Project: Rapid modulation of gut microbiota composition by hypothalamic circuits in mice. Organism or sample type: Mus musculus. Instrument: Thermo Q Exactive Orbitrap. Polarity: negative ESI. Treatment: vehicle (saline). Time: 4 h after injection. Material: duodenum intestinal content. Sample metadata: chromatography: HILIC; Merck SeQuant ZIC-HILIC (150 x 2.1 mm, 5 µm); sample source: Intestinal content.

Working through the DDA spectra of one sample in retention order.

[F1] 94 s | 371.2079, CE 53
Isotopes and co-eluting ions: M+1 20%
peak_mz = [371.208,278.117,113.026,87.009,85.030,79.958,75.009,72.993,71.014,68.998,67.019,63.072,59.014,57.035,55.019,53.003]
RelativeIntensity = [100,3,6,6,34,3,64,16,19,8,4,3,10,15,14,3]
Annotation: Ion formula probably C19H31O7-. (p = 0.70).
Annotated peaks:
- 53.003: C3HO-
- 55.019: C3H3O-
- 57.035: C3H5O-
- 59.014: C2H3O2-
- 67.019: C4H3O-
- 68.998: C3HO2-
- 71.014: C3H3O2-
- 72.993: C2HO3-
- 75.009: C2H3O3-
- 85.030: C4H5O2-
- 87.009: C3H3O3-
- 371.208: precursor

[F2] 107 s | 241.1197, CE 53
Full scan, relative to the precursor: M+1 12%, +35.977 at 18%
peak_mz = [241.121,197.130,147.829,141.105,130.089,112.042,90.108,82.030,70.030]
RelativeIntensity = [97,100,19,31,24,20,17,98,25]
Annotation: C11H17N2O4-; most likely C11H18N2O4 as [M-H]-. No structure assigned. Likely class: Carboxylic acids and derivatives. (p = 0.95).
Annotated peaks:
- 70.030: C3H4NO-
- 82.030: C4H4NO-
- 197.130: C10H17N2O2-
- 241.121: precursor
Candidates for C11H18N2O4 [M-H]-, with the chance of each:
- 0.41 Pyroglutamylleucine, CC(C)CC(NC(=O)C1CCC(=O)N1)C(=O)O
- 0.28 PyroglutamylIsoleucine, CCC(C)C(NC(=O)C1CCC(=O)N1)C(=O)O
- 0.05 2-[(5-oxopyrrolidine-2-carbonyl)amino]hexanoic acid, CCCCC(NC(=O)C1CCC(=O)N1)C(=O)O
- 0.26 other

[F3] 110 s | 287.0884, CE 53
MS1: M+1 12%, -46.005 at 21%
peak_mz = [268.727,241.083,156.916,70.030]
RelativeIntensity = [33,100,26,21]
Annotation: Ion formula C11H15N2O7-; adduct and structure open. (p = 1.00).
Annotated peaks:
- 70.030: C3H4NO-
- 241.083: C10H13N2O5-

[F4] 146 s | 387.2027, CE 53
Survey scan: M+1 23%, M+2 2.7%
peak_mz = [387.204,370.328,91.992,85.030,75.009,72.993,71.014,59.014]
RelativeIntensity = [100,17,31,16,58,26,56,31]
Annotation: C19H31O8-; most likely C19H32O8 as [M-H]-. No structure assigned. (p = 0.88).
Annotated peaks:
- 59.014: C2H3O2-
- 71.014: C3H3O2-
- 72.993: C2HO3-
- 75.009: C2H3O3-
- 85.030: C4H5O2-
- 387.204: precursor

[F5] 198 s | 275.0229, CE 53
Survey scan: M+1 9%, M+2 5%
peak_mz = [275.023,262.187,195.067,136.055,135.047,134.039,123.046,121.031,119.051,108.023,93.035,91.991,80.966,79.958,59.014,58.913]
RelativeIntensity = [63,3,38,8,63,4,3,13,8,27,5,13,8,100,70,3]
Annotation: Neutral formula C10H12O7S ([M-H]-); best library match Dihydro-ferulic acid sulfate, SMILES COc1cc(CCC(=O)O)ccc1OS(=O)(=O)O.
Annotated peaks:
- 59.014: C2H3O2- acetate or sugar cross-ring ion
- 80.966: HO3S-
- 123.046: C7H7O2-
- 195.067: C10H11O4-
- 275.023: precursor

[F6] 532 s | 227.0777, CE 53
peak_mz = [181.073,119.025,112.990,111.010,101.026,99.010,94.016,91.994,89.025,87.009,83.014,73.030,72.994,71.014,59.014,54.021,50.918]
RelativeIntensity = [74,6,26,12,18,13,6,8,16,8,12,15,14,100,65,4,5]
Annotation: Ion formula C7H15O8-; adduct and structure open. (p = 0.97).
Annotated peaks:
- 59.014: C2H3O2-
- 71.014: C3H3O2-
- 72.994: C2HO3-
- 73.030: C3H5O2-
- 83.014: C4H3O2-
- 87.009: C3H3O3-
- 89.025: C3H5O3-
- 181.073: C6H13O6-

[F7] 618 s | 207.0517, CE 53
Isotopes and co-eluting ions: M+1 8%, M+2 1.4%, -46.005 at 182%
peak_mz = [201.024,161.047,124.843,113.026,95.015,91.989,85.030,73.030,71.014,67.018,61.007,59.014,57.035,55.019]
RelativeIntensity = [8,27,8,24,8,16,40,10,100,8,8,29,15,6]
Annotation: Ion formula C7H11O7-; adduct and structure open. (p = 0.91).
Annotated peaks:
- 55.019: C3H3O-
- 57.035: C3H5O-
- 59.014: C2H3O2-
- 67.018: C4H3O-
- 71.014: C3H3O2-
- 73.030: C3H5O2-
- 85.030: C4H5O2-
- 95.015: C5H3O2-

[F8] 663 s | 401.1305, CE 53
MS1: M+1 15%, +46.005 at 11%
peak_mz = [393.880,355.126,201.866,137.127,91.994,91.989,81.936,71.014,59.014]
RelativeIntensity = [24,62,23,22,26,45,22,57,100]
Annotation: Ion formula C14H25O13-; adduct and structure open. (p = 0.94).
Annotated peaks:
- 59.014: C2H3O2-
- 71.014: C3H3O2-
- 355.126: C13H23O11-

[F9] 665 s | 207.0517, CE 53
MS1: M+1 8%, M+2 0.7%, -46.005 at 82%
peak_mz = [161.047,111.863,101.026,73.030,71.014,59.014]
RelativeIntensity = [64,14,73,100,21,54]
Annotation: Ion formula C7H11O7-; adduct and structure open. (p = 1.00).
Annotated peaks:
- 59.014: C2H3O2-
- 71.014: C3H3O2-
- 73.030: C3H5O2-
- 161.047: C6H9O5-
